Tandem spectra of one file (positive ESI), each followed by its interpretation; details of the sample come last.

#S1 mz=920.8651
662.6140 196
648.5996 999
647.5949 371 C42H79O4+
634.5828 291
622.5836 551
621.5801 266 C40H77O4+
620.5685 548
619.5670 225 C40H75O4+
608.5681 176
606.5536 300
594.5540 202
592.5372 266
578.5228 185
311.2368 187 C22H31O+
123.1168 243 C9H15+
109.1011 380 C8H13+
97.1013 315 C7H13+
95.0856 572 C7H11+
Call: triacylglycerol; TG 55:1; C58H110O6; [M+NH4]+. tR 4343 s.

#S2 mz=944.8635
659.5955 97 C43H79O4+
645.5806 999 C42H77O4+
631.5646 416 C41H75O4+
617.5492 476 C40H73O4+
603.5334 290 C39H71O4+
589.5177 101 C38H69O4+
293.2833 82 C20H37O+
279.2674 80 C19H35O+
265.2519 200 C18H33O+
247.2416 68 C18H31+
149.1323 87 C11H17+
135.1167 150 C10H15+
123.1166 93 C9H15+
121.1010 153 C9H13+
111.1168 80 C8H15+
109.1011 196 C8H13+
97.1012 145 C7H13+
95.0856 242 C7H11+
Call: Level 3: TG 57:3 | C60H110O6 | [M+NH4]+. tR 4301 s.

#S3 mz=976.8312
631.5660 385 C41H75O4+
149.1323 282 C11H17+
145.1012 291 C11H13+
135.1167 526 C10H15+
133.1011 297 C10H13+
131.0855 503 C10H11+
129.0699 222 C10H9+
123.1168 259 C9H15+
121.1012 640 C9H13+
119.0855 413 C9H11+
117.0698 343 C9H9+
109.1012 674 C8H13+
107.0855 433 C8H11+
105.0699 347 C8H9+
97.1012 418 C7H13+
95.0856 999 C7H11+
93.0699 533 C7H9+
91.0543 713 C7H7+
Call: Tentative composition C63H110NO6+. tR 4225 s.

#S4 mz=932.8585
687.6271 101 C45H83O4+
659.5960 875 C43H79O4+
633.5807 990 C41H77O4+
631.5651 305 C41H75O4+
605.5496 999 C39H73O4+
577.5181 709 C37H69O4+
549.4868 137 C35H65O4+
321.3148 113 C22H41O+
293.2831 164 C20H37O+
265.2521 189 C18H33O+
239.2366 128 C16H31O+
135.1167 127 C10H15+
123.1167 175 C9H15+
121.1012 107 C9H13+
111.1168 117 C8H15+
109.1012 286 C8H13+
97.1013 214 C7H13+
95.0856 359 C7H11+
Call: C59H114NO6+; most likely C59H110O6 as [M+NH4]+. No structure assigned. Likely class: Glycerolipids. (p = 0.95). tR 4317 s.

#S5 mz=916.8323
617.5496 609 C40H73O4+
603.5350 328 C39H71O4+
279.2673 94 C19H35O+
265.2520 280 C18H33O+
247.2418 162 C18H31+
163.1478 105 C12H19+
151.1478 86 C11H19+
149.1323 318 C11H17+
137.1324 110 C10H17+
135.1166 525 C10H15+
123.1167 307 C9H15+
121.1011 606 C9H13+
111.1168 234 C8H15+
109.1012 658 C8H13+
107.0855 220 C8H11+
97.1012 477 C7H13+
95.0855 999 C7H11+
93.0699 218 C7H9+
Call: Lipid: TG 55:3 (C58H106O6, [M+NH4]+). tR 4259 s.

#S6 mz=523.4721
523.4707 999 C33H63O4+ (precursor)
399.2986 24
239.2361 147 C16H31O+
232.1611 23
221.2267 56 C16H29+
211.2051 237 C14H27O+
193.1953 67 C14H25+
175.8025 25
151.1482 67 C11H19+
137.1325 157 C10H17+
135.1018 24
125.1322 36
123.1169 373 C9H15+
111.1169 163 C8H15+
109.1013 713 C8H13+
104.0856 25
97.1012 303 C7H13+
95.0856 959 C7H11+
Call: Ion formula C33H63O4+; adduct and structure open. Likely class: Glycerolipids. (p = 0.96). tR 4259 s.

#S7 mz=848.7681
603.5347 249 C39H71O4+
577.5181 539 C37H69O4+
575.5019 465 C37H67O4+
549.4873 999 C35H65O4+
265.2522 185 C18H33O+
239.2378 58 C16H31O+
237.2208 61 C16H29O+
219.2084 34
151.1480 39
149.1324 51 C11H17+
137.1323 49 C10H17+
135.1167 129 C10H15+
123.1168 74 C9H15+
121.1011 96 C9H13+
111.1173 43 C8H15+
109.1012 137 C8H13+
97.1012 103 C7H13+
95.0856 170 C7H11+
Call: [M+NH4]+ of TG 50:2, C53H98O6 (rule-based lipid annotation). tR 4197 s.

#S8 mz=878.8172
605.5496 999 C39H73O4+
579.5342 647 C37H71O4+
577.5182 711 C37H69O4+
551.5024 270 C35H67O4+
313.2728 27
293.2821 44
267.2677 49 C18H35O+
265.2526 103 C18H33O+
239.2366 153 C16H31O+
149.1322 26
137.1324 52 C10H17+
135.1167 54 C10H15+
123.1168 97 C9H15+
121.1011 47 C9H13+
111.1169 52 C8H15+
109.1012 162 C8H13+
97.1014 112 C7H13+
95.0856 223 C7H11+
Call: triacylglycerol; TG 52:1; C55H104O6; [M+NH4]+. tR 4281 s.

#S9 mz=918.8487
646.5844 391
645.5808 155 C42H77O4+
632.5688 352
631.5643 161 C41H75O4+
620.5683 999
619.5652 476 C40H75O4+
606.5521 315
604.5371 199
592.5372 617
591.5309 308
578.5220 260
311.2365 393 C22H31O+
265.2521 176 C18H33O+
135.1168 163 C10H15+
123.1169 173 C9H15+
109.1013 329 C8H13+
97.1013 236 C7H13+
95.0856 379 C7H11+
Call: Lipid: TG 55:2 (C58H108O6, [M+NH4]+). tR 4298 s.

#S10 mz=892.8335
620.5675 999
619.5650 440 C40H75O4+
606.5522 729
605.5492 277 C39H73O4+
594.5526 798
593.5493 389 C38H73O4+
592.5369 670
591.5341 352 C38H71O4+
580.5366 185
578.5215 399
577.5186 191 C37H69O4+
566.5218 326
311.2364 638 C22H31O+
123.1166 292 C9H15+
111.1167 174 C8H15+
109.1012 470 C8H13+
97.1012 327 C7H13+
95.0855 600 C7H11+
Call: [M+NH4]+ of TG 53:1, C56H106O6 (rule-based lipid annotation). tR 4299 s.

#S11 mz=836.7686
591.5341 180 C38H71O4+
577.5166 292 C37H69O4+
563.5015 437 C36H67O4+
549.4879 221 C35H65O4+
537.4861 641 C34H65O4+
265.2519 215 C18H33O+
239.2363 129 C16H31O+
184.0730 234
151.1479 109 C11H19+
149.1322 122 C11H17+
137.1324 212 C10H17+
135.1165 205 C10H15+
123.1167 350 C9H15+
121.1013 186 C9H13+
111.1167 217 C8H15+
109.1012 662 C8H13+
97.1011 415 C7H13+
95.0855 999 C7H11+
Call: [M+NH4]+ of TG 49:1, C52H98O6 (rule-based lipid annotation). tR 4202 s.

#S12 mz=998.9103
701.6437 119 C46H85O4+
699.6278 245 C46H83O4+
603.5326 85 C39H71O4+
265.2520 157 C18H33O+
247.2424 84 C18H31+
163.1481 120 C12H19+
151.1480 84 C11H19+
149.1323 245 C11H17+
137.1323 142 C10H17+
135.1167 494 C10H15+
123.1167 331 C9H15+
121.1011 498 C9H13+
111.1169 216 C8H15+
109.1012 706 C8H13+
107.0856 201 C8H11+
97.1012 400 C7H13+
95.0856 999 C7H11+
93.0700 231 C7H9+
Call: [M+NH4]+ of TG 61:4, C64H116O6 (rule-based lipid annotation). tR 4346 s.

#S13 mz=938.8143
639.5331 867 C42H71O4+
625.5167 364 C41H69O4+
617.5499 804 C40H73O4+
591.5334 860 C38H71O4+
339.2888 580 C21H39O3+
203.1792 453 C15H23+
184.0729 406
135.1167 571 C10H15+
133.1010 415 C10H13+
131.0857 388 C10H11+
121.1012 679 C9H13+
119.0854 399 C9H11+
109.1013 688 C8H13+
107.0855 410 C8H11+
105.0699 351 C8H9+
95.0856 999 C7H11+
93.0699 350 C7H9+
91.0543 383 C7H7+
Call: triacylglycerol; TG 57:6; C60H104O6; [M+NH4]+. tR 4214 s.

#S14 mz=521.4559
521.4545 826 C33H61O4+ (precursor)
237.2209 115 C16H29O+
219.2106 145 C16H27+
211.2047 143 C14H27O+
183.1741 72 C12H23O+
149.1326 183 C11H17+
139.1112 86 C9H15O+
137.1326 212 C10H17+
135.1168 503 C10H15+
125.0958 96 C8H13O+
123.1167 418 C9H15+
121.1012 524 C9H13+
111.1167 242 C8H15+
109.1012 751 C8H13+
107.0856 129 C8H11+
97.1012 443 C7H13+
95.0856 999 C7H11+
93.0704 102 C7H9+
Call: C33H61O4+; most likely C33H62O5 as [M+H-H2O]+. No structure assigned. (p = 0.95). tR 4217 s.

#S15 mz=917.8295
632.5643 65
618.5530 999
617.5494 362 C40H73O4+
604.5372 421
603.5336 238 C39H71O4+
590.5208 129
280.2713 59
279.2677 77 C19H35O+
266.2549 91
265.2520 228 C18H33O+
149.1325 61 C11H17+
135.1168 167 C10H15+
123.1166 99 C9H15+
121.1013 158 C9H13+
111.1168 57 C8H15+
109.1013 192 C8H13+
97.1013 135 C7H13+
95.0857 271 C7H11+
Call: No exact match. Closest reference: TG 53:3 ([M+NH4]+ 888.8015), shifted by +29.0265 (+CH3N). (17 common, 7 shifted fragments) So [M+NH4]+ of C57H105NO6. Treat the relationship as a lead only. tR 4258 s.

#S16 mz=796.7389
672.7966 26
656.1183 23
606.6526 22
586.1315 26
551.5021 564 C35H67O4+
549.4249 23
523.4708 999 C33H63O4+
495.4377 32
326.9964 23
280.9270 23
239.2360 87 C16H31O+
211.2041 59
184.0732 70
123.1167 63 C9H15+
116.0548 26
109.1011 85 C8H13+
97.1008 55 C7H13+
95.0855 135 C7H11+
Call: Level 3: TG 46:0 | C49H94O6 | [M+NH4]+. tR 4192 s.

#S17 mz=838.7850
770.6156 26
668.2132 28
593.5508 73 C38H73O4+
579.5350 120 C37H71O4+
565.5181 999 C36H69O4+
551.5022 530 C35H67O4+
537.4867 198 C34H65O4+
523.4656 45
313.2721 29
239.2364 85 C16H31O+
184.0721 77
151.1488 28
137.1326 52 C10H17+
123.1170 74 C9H15+
111.1170 44 C8H15+
109.1012 104 C8H13+
97.1016 66 C7H13+
95.0855 173 C7H11+
Call: Level 3: TG 49:0 | C52H100O6 | [M+NH4]+. tR 4255 s.

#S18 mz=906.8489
661.6104 126 C43H81O4+
635.5947 162 C41H79O4+
633.5800 645 C41H77O4+
607.5643 685 C39H75O4+
605.5487 717 C39H73O4+
579.5336 186 C37H71O4+
577.5179 352 C37H69O4+
549.4872 119 C35H65O4+
521.4541 85 C33H61O4+
265.2523 109 C18H33O+
239.2366 79 C16H31O+
184.0728 999
135.1164 84 C10H15+
123.1168 136 C9H15+
111.1167 86 C8H15+
109.1012 179 C8H13+
97.1012 148 C7H13+
95.0855 265 C7H11+
Call: Level 3: TG 54:1 | C57H108O6 | [M+NH4]+. tR 4339 s.

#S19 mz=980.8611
681.5807 999 C45H77O4+
653.5481 196 C43H73O4+
631.5652 254 C41H75O4+
603.5339 569 C39H71O4+
343.2996 183 C24H39O+
339.2895 135 C21H39O3+
265.2520 300 C18H33O+
149.1323 184 C11H17+
135.1168 349 C10H15+
133.1010 173 C10H13+
131.0855 140 C10H11+
123.1168 188 C9H15+
121.1011 470 C9H13+
109.1012 390 C8H13+
107.0856 187 C8H11+
97.1012 219 C7H13+
95.0856 578 C7H11+
93.0699 201 C7H9+
Call: triacylglycerol; TG 60:6; C63H110O6; [M+NH4]+. tR 4264 s.

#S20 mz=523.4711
523.4715 999 C33H63O4+ (precursor)
239.2364 158 C16H31O+
221.2261 38 C16H29+
211.2052 260 C14H27O+
193.1946 39 C14H25+
165.1635 21
151.1480 52 C11H19+
137.1324 162 C10H17+
125.1324 31
123.1168 330 C9H15+
111.1168 135 C8H15+
109.1012 582 C8H13+
97.1012 234 C7H13+
95.0856 811 C7H11+
Call: Ion formula C33H63O4+; adduct and structure open. (p = 0.96). tR 4192 s.

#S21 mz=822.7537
667.2047 27
577.5177 709 C37H69O4+
551.5013 217 C35H67O4+
549.4868 999 C35H65O4+
523.4716 652 C33H63O4+
313.2744 55 C19H37O3+
265.2517 81 C18H33O+
239.2362 118 C16H31O+
211.2049 76 C14H27O+
151.1479 28
137.1315 34
135.1168 32
123.1168 97 C9H15+
121.1009 40 C9H13+
111.1166 63 C8H15+
109.1012 146 C8H13+
97.1014 53 C7H13+
95.0856 192 C7H11+
Call: [M+NH4]+ of TG 48:1, C51H96O6 (rule-based lipid annotation). Only the total of carbons and double bonds is known. tR 4194 s.

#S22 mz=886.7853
601.5198 236 C39H69O4+
589.5182 216 C38H69O4+
587.5026 291 C38H67O4+
265.2528 139 C18H33O+
263.2366 100 C18H31O+
184.0732 999
149.1324 215 C11H17+
137.1325 132 C10H17+
135.1168 387 C10H15+
133.1012 105 C10H13+
123.1169 231 C9H15+
121.1013 437 C9H13+
111.1168 135 C8H15+
109.1013 473 C8H13+
107.0857 204 C8H11+
97.1013 267 C7H13+
95.0857 778 C7H11+
93.0700 205 C7H9+
Call: Level 3: TG 53:4 | C56H100O6 | [M+NH4]+. tR 4177 s.

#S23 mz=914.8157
629.5494 170 C41H73O4+
617.5496 541 C40H73O4+
615.5340 999 C40H71O4+
603.5341 176 C39H71O4+
601.5185 522 C39H69O4+
589.5184 178 C38H69O4+
279.2681 85 C19H35O+
265.2520 214 C18H33O+
263.2366 99 C18H31O+
184.0730 147
149.1322 112 C11H17+
135.1167 208 C10H15+
123.1168 152 C9H15+
121.1011 209 C9H13+
111.1168 82 C8H15+
109.1013 256 C8H13+
97.1013 136 C7H13+
95.0856 345 C7H11+
Call: Lipid: TG 55:4 (C58H104O6, [M+NH4]+). tR 4225 s.

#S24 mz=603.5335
603.5345 768 C39H71O4+ (precursor)
265.2523 447 C18H33O+
247.2419 241 C18H31+
165.1637 109 C12H21+
163.1480 122 C12H19+
151.1480 102 C11H19+
149.1324 342 C11H17+
139.1117 67 C9H15O+
137.1325 105 C10H17+
135.1168 666 C10H15+
123.1169 259 C9H15+
121.1012 666 C9H13+
111.1169 246 C8H15+
109.1013 674 C8H13+
107.0856 225 C8H11+
97.1013 537 C7H13+
95.0857 999 C7H11+
93.0700 215 C7H9+
Call: Ion formula C39H71O4+; adduct and structure open. Likely class: Glycerolipids. (p = 1.00). tR 4193 s.

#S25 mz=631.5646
631.5656 999 C41H75O4+ (precursor)
293.2836 264 C20H37O+
275.2730 100 C20H35+
265.2523 243 C18H33O+
247.2419 143 C18H31+
163.1481 114 C12H19+
151.1480 87 C11H19+
149.1324 281 C11H17+
137.1324 135 C10H17+
135.1168 551 C10H15+
123.1168 291 C9H15+
121.1012 537 C9H13+
111.1169 271 C8H15+
109.1013 640 C8H13+
107.0856 183 C8H11+
97.1013 563 C7H13+
95.0857 906 C7H11+
93.0700 164 C7H9+
Call: Tentative composition C41H75O4+. tR 4288 s.

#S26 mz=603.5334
603.5340 999 C39H71O4+ (precursor)
265.2522 326 C18H33O+
247.2418 159 C18H31+
165.1637 66 C12H21+
163.1478 70 C12H19+
153.1272 42 C10H17O+
151.1480 64 C11H19+
149.1323 181 C11H17+
137.1324 67 C10H17+
135.1167 347 C10H15+
123.1168 159 C9H15+
121.1011 341 C9H13+
111.1168 137 C8H15+
109.1012 347 C8H13+
107.0856 99 C8H11+
97.1012 275 C7H13+
95.0856 467 C7H11+
93.0700 96 C7H9+
Call: Ion formula C39H71O4+; adduct and structure open. Likely class: Glycerolipids. (p = 1.00). tR 4254 s.

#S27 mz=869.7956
869.7878 158 C57H105O5+ (precursor)
627.5330 114 C41H71O4+
613.5547 136 C41H73O3+
537.5239 220 C35H69O3+
371.2937 112 C25H39O2+
315.2677 999 C22H35O+
313.2733 97 C19H37O3+
297.2573 259 C22H33+
217.1946 221 C16H25+
203.1790 336 C15H23+
189.1635 73 C14H21+
184.0730 289 C9H12O4+•
133.1011 100 C10H13+
121.1011 87 C9H13+
119.0853 66 C9H11+
109.1013 80 C8H13+
97.1012 67 C7H13+
95.0856 139 C7H11+
Call: C57H105O5+; most likely C57H104O5 as [M+H]+. No structure assigned. (p = 0.95). tR 4302 s.

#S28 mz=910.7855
625.5180 355 C41H69O4+
611.5021 384 C40H67O4+
589.5173 754 C38H69O4+
563.5022 442 C36H67O4+
339.2889 341 C21H39O3+
325.2733 274 C20H37O3+
203.1790 341 C15H23+
184.0730 999
135.1166 401 C10H15+
133.1011 277 C10H13+
131.0855 265 C10H11+
121.1011 427 C9H13+
119.0856 275 C9H11+
109.1012 402 C8H13+
105.0699 248 C8H9+
95.0856 572 C7H11+
93.0700 256 C7H9+
91.0543 274 C7H7+
Call: triacylglycerol; TG 55:6; C58H100O6; [M+NH4]+. tR 4165 s.

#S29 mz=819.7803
658.7493 39
619.9313 41
564.5089 44
563.5389 68 C37H71O3+
551.5023 68 C35H67O4+
479.3581 39
285.1006 38
257.2470 999 C16H33O2+
239.2381 52
224.8433 45
222.8941 37
184.0732 63
125.1320 65 C9H17+
111.1166 183 C8H15+
109.1016 66 C8H13+
98.0639 37
97.1013 356 C7H13+
95.0854 110 C7H11+
Call: C53H103O5+; most likely C53H102O5 as [M+H]+. No structure assigned. (p = 0.93). tR 4309 s.

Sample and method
Organism: Homo sapiens
Mass spectrometer: LTQ Orbitrap Velos
Extract: MPLEx chloroform/methanol, organic phase (lipids)
Treatment: mock infection
Method: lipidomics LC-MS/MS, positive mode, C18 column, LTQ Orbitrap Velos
Strain: Calu-3
Time: 48 h
Material: cultured lung cells, lipid extract
Dataset: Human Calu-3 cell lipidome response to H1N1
Keywords: omics, lipidomics, H7N9
